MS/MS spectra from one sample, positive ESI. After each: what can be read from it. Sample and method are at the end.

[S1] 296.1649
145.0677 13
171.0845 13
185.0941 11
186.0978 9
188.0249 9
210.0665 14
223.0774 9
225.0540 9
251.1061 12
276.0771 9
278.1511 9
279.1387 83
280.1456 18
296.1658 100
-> Composition C19H22NO2+; not identified further. (p = 0.98). Eluted at 2.7 min.
Peak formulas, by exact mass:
  296.1658 precursor
  280.1456 C19H20O2+•
  279.1387 C19H19O2+
  251.1061 C17H15O2+
  210.0665 C14H10O2+•

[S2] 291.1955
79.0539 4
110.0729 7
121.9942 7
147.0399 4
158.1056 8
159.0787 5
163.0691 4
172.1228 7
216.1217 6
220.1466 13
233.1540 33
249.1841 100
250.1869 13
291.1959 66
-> Composition C18H27O3+; not identified further. (p = 0.99). Eluted at 5.6 min.
Peak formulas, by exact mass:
  291.1959 precursor
  249.1841 C16H25O2+
  233.1540 C15H21O2+
  220.1466 C14H20O2+•
  79.0539 C6H7+

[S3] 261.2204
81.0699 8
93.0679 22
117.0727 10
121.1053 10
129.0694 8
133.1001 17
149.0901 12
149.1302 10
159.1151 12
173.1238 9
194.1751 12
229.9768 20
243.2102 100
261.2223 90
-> Composition C18H29O+; not identified further. (p = 1.00). Eluted at 7.0 min.
Peak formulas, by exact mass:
  261.2223 precursor
  243.2102 C18H27+
  129.0694 C10H9+
  81.0699 C6H9+

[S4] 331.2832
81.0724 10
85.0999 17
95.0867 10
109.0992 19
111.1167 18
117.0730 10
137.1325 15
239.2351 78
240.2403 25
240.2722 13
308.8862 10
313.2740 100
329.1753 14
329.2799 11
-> Ion C19H39O4+, likely [M+H]+ of C19H38O4; structure open. (p = 0.97). Eluted at 7.1 min.
Peak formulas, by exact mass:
  313.2740 C19H37O3+
  239.2351 C16H31O+
  137.1325 C10H17+
  111.1167 C8H15+
  85.0999 C6H13+

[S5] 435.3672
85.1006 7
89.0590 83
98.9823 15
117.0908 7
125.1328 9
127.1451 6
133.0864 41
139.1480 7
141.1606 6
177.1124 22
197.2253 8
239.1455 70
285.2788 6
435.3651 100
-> Ion C24H51O6+, likely [M+H]+ of C24H50O6; structure open. Class: Organooxygen compounds. (p = 0.95). Eluted at 7.3 min.
Chance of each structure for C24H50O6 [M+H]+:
  CCCCCCCCCCCCCCOCCOCCOCCOCCOCCO 0.47
  other 0.53
Peak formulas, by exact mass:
  435.3651 precursor
  285.2788 C18H37O2+
  197.2253 C14H29+
  139.1480 C10H19+
  125.1328 C9H17+
  117.0908 C6H13O2+
  85.1006 C6H13+

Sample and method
Sample origin: Homo sapiens
MS platform: maXis
Study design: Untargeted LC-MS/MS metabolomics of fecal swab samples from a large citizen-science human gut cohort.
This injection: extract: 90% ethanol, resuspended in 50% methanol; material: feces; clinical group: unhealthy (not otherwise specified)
Study: AmericanGut3K dataset
